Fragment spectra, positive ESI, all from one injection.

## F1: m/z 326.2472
67.0538 1
155.0778 1
159.0672 23 C10H9NO+•
160.0753 4 C10H10NO+ loss of C12H22
172.0756 25 C11H10NO+ loss of C11H22
184.0748 5 C12H10NO+ loss of C10H22
186.0883 2
187.0994 1
198.0913 3 C13H12NO+ loss of C9H20
200.1043 2
214.1244 2
226.1228 1 C15H16NO+ loss of C7H16
239.2406 1
255.1564 1
324.2326 5
326.2474 100 C22H32NO+ precursor
Call: Likely formula C22H31NO ([M+H]+, ion C22H32NO+). Class: Quinolines and derivatives. (p = 0.95). It comes off at 439 s.
Possible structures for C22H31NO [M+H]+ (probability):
2-[(E)-tridec-4-enyl]-1H-quinolin-4-one, CCCCCCCCC=CCCCc1cc(=O)c2ccccc2[nH]1, p=0.30
other, p=0.70

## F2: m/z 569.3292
136.0599 3
152.0427 4
174.9522 3
197.0837 2
204.0848 3
211.1297 19 C10H20NaO3+
229.0688 18 C8H14NaO6+
253.1043 2 C11H18NaO5+
283.2601 3
327.1380 3
381.2603 20 C20H38NaO5+ loss of C8H12O5
399.1991 43 C18H32NaO8+ loss of C10H18O2
458.3121 3
567.2855 3
569.3286 100 C28H50NaO10+ precursor
Call: Likely formula C28H50O10 ([M+Na]+, ion C28H50NaO10+). (p = 0.97). It comes off at 459 s.
Possible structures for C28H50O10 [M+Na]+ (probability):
CCCCCCCC(CC(=O)O)OC(=O)CC(CCCCCCC)OC1OC(C)C(O)C(OC(C)=O)C1O (in silico), p=0.13
CCCCCCCC(CC(=O)O)OC(=O)CC(CCCCCCC)OC1OC(C)C(O)C(O)C1OC(C)=O (in silico), p=0.06
CCCCCCCC(CC(=O)O)OC(=O)CC(CCCCCCC)OC1OC(C)C(OC(C)=O)C(O)C1O (in silico), p=0.04
other, p=0.77

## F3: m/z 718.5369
109.1017 13 C8H13+
123.1187 9
135.1154 3
137.1287 5
174.9531 11
229.9142 3
239.2377 9
244.9790 9
265.2510 7
282.2799 9
310.9292 13
340.3049 3
378.9157 4
428.8489 3
446.9092 3
448.9326 4
577.5173 100 C37H69O4+ loss of C2H8NO4P
580.5406 3
716.5174 4
Call: Level 3: PE 34:1 | C39H76NO8P | [M+H]+. It comes off at 505 s.

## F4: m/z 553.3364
135.0057 9 C5H4NaO3+
169.0493 5 C8H9O4+
211.1305 40 C10H20NaO3+
241.1456 5
270.1786 3
278.0920 2
287.1856 3 C15H27O5+
335.2174 3 C18H32NaO4+
357.1916 22
407.2759 15 C22H40NaO5+ loss of C6H10O4
553.3359 100 C28H50NaO9+ precursor
Call: Likely formula C28H50O9 ([M+Na]+, ion C28H50NaO9+). Class: Fatty Acyls. (p = 0.94). It comes off at 462 s.
Possible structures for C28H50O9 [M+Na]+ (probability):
CCCCCCC=CCC(CC(=O)OC(CCCCCCC)CC(=O)O)OC1OC(C)C(O)C(O)C1O, p=0.12
CCCCCCCC=CC(CC(=O)O)OC(=O)CC(CCCCCCC)OC1OC(C)C(O)C(O)C1O (in silico), p=0.11
other, p=0.77

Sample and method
Organism: Pseudomonas aeruginosa
Mass spectrometer: impact HD
Extract: ethyl acetate:methanol 1:1
Time: 48 h
Strain: mFLRO1
Origin: cystic fibrosis clinical isolate
Medium: dialyzed bovine submaxillary mucin SCFM2 artificial sputum medium
Data set: Pseudomonas aeruginosa Strains in dBSM SCFM2
